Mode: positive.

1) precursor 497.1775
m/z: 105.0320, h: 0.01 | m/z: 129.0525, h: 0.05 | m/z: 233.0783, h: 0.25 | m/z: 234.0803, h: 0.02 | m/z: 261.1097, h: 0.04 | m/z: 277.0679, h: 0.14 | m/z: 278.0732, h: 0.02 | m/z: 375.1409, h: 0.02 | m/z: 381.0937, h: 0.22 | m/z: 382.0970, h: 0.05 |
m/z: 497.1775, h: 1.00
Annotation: Ion C25H30NaO9+, likely [M+Na]+ of C25H30O9; structure open. Class: Benzene and substituted derivatives. (p = 0.90). tR 5.7 min.
Fragment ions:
129.0525: C4H10NaO3+
233.0783: C11H14NaO4+
277.0679: C12H14NaO6+
381.0937: C19H18NaO7+
497.1775: precursor

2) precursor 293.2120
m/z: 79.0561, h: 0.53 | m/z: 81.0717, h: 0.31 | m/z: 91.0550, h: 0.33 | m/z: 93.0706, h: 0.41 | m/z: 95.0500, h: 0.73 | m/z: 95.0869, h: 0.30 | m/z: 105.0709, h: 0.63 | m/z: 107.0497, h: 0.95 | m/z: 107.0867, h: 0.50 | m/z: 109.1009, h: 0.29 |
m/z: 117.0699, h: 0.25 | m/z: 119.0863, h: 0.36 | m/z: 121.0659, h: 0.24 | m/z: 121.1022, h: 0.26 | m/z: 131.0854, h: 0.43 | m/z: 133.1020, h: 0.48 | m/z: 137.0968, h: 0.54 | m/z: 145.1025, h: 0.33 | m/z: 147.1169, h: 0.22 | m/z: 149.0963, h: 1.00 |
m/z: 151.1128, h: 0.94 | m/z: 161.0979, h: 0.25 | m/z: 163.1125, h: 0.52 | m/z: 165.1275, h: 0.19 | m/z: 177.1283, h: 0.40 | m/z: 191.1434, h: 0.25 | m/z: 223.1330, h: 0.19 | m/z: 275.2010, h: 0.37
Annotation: The ion is C18H29O3+. (p = 1.00). tR 5.4 min.
Fragment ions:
79.0561: C6H7+
81.0717: C6H9+
91.0550: C7H7+
93.0706: C7H9+
95.0500: C6H7O+
95.0869: C7H11+
105.0709: C8H9+
107.0497: C7H7O+
107.0867: C8H11+
109.1009: C8H13+
117.0699: C9H9+
119.0863: C9H11+
121.0659: C8H9O+
121.1022: C9H13+
131.0854: C10H11+
133.1020: C10H13+
137.0968: C9H13O+
145.1025: C11H13+
147.1169: C11H15+
149.0963: C10H13O+
151.1128: C10H15O+
161.0979: C11H13O+
163.1125: C11H15O+
165.1275: C11H17O+
177.1283: C12H17O+
191.1434: C13H19O+
223.1330: C13H19O3+ loss of C5H10
275.2010: C18H27O2+ loss of H2O

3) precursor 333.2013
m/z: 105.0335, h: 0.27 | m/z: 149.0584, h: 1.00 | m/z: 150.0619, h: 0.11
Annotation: The ion is C18H30NaO4+. This ion alone may not settle the call. (p = 0.96). tR 6.3 min.
Fragment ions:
105.0335: C7H5O+

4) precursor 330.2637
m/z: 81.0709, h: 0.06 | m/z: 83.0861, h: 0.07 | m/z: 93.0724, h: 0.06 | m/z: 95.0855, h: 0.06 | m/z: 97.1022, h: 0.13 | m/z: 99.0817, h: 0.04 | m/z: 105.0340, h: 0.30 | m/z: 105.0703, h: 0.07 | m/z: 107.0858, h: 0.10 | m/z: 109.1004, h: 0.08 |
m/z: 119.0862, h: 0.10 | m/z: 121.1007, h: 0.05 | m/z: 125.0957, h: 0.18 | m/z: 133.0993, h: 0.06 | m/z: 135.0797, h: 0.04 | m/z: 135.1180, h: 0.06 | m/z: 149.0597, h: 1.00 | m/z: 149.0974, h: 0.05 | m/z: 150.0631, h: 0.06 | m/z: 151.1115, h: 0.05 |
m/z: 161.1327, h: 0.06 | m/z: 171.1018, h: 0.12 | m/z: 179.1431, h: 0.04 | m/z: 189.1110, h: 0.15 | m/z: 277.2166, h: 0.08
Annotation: Ion C18H36NO4+, likely [M+NH4]+ of C18H32O4; structure open. (p = 0.94). tR 5.6 min.
Fragment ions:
81.0709: C6H9+
83.0861: C6H11+
95.0855: C7H11+
97.1022: C7H13+
99.0817: C6H11O+
105.0340: C7H5O+
105.0703: C8H9+
107.0858: C8H11+
109.1004: C8H13+
119.0862: C9H11+
121.1007: C9H13+
125.0957: C8H13O+
135.0797: C9H11O+
135.1180: C10H15+
149.0597: C9H9O2+
149.0974: C10H13O+
151.1115: C10H15O+
161.1327: C12H17+
171.1018: C9H15O3+
179.1431: C12H19O+
189.1110: C9H17O4+
277.2166: C18H29O2+ loss of 2 H2O + NH3

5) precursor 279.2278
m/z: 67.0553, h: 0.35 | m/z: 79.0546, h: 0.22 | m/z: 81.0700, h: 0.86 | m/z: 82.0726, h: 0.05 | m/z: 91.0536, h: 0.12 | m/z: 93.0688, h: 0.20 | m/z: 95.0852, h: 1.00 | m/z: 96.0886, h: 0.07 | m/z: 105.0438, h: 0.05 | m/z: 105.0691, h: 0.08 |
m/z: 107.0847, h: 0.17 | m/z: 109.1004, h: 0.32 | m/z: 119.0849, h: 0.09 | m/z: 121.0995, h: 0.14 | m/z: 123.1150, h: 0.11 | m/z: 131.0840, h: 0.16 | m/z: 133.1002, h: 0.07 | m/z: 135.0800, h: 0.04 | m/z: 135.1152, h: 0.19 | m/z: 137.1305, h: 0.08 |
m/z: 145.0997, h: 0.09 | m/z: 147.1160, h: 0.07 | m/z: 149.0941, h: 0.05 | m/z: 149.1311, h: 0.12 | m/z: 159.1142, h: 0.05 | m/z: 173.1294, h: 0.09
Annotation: Precursor ion composition C16H32NaO2+; no structure assigned. tR 6.6 min.
Fragment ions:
67.0553: C5H7+
79.0546: C6H7+
81.0700: C6H9+
149.0941: C8H14NaO+

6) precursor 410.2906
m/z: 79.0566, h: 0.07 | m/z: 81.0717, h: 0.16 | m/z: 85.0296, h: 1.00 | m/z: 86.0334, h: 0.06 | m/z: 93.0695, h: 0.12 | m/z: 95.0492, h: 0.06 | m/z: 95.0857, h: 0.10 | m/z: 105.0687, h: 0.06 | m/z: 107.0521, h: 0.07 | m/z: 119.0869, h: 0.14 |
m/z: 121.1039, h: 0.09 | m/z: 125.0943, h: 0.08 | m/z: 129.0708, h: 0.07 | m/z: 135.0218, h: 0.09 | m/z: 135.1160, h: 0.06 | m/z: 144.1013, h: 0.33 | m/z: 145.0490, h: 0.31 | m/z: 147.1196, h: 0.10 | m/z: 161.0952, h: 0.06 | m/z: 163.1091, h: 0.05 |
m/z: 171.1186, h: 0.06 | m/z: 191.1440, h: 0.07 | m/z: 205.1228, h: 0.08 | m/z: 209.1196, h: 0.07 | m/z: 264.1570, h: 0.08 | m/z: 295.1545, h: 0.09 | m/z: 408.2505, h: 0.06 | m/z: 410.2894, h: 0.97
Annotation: Lipid: CAR 16:3;O (C23H39NO5, [M+H]+). tR 5.5 min.
Fragment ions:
81.0717: C6H9+
85.0296: C4H5O2+
93.0695: C7H9+
95.0492: C6H7O+
95.0857: C7H11+
105.0687: C8H9+
119.0869: C9H11+
129.0708: C10H9+
135.1160: C10H15+
144.1013: C7H14NO2+
145.0490: C6H9O4+
161.0952: C11H13O+
171.1186: C13H15+
191.1440: C13H19O+
205.1228: C13H17O2+
209.1196: C12H17O3+
264.1570: C15H22NO3+
295.1545: C16H23O5+
410.2894: precursor

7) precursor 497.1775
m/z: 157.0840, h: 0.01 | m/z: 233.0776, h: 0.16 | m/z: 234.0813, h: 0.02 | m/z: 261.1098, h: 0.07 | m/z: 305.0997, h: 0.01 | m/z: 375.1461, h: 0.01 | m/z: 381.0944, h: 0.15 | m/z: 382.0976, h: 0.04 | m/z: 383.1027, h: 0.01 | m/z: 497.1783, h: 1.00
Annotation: Ion C25H30NaO9+, likely [M+Na]+ of C25H30O9; structure open. (p = 0.92). tR 5.7 min.
Fragment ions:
157.0840: C6H14NaO3+
233.0776: C11H14NaO4+
381.0944: C19H18NaO7+
497.1783: precursor

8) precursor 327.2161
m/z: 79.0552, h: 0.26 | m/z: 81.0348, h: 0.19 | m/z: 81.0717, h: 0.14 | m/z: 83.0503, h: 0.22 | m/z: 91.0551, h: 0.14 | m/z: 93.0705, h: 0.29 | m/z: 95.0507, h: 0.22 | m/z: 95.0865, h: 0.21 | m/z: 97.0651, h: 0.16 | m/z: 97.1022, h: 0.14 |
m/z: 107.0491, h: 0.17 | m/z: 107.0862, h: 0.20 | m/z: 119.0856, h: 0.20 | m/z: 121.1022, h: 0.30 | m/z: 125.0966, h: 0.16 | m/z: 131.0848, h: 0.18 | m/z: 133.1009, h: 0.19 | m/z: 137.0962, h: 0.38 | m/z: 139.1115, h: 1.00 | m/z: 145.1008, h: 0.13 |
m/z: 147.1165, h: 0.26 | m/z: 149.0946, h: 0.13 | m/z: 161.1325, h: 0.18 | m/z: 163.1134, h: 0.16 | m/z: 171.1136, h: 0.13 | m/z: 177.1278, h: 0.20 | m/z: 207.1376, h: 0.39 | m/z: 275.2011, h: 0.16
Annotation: Ion formula probably C18H31O5+. (p = 0.53). tR 5.7 min.
Fragment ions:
79.0552: C6H7+
81.0348: C5H5O+
81.0717: C6H9+
83.0503: C5H7O+
91.0551: C7H7+
93.0705: C7H9+
95.0507: C6H7O+
95.0865: C7H11+
97.0651: C6H9O+
97.1022: C7H13+
107.0491: C7H7O+
107.0862: C8H11+
119.0856: C9H11+
121.1022: C9H13+
125.0966: C8H13O+
131.0848: C10H11+
133.1009: C10H13+
137.0962: C9H13O+
139.1115: C9H15O+
145.1008: C11H13+
147.1165: C11H15+
149.0946: C10H13O+
161.1325: C12H17+
163.1134: C11H15O+
177.1278: C12H17O+
207.1376: C13H19O2+

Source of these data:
Organism or sample type: Homo sapiens
Acquired on: maXis
Preparation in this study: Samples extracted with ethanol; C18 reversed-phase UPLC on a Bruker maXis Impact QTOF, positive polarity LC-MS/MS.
Clinical group: healthy late preterm infant
Method: C18 RP-UPLC maXis Impact positive mode
Material: feces
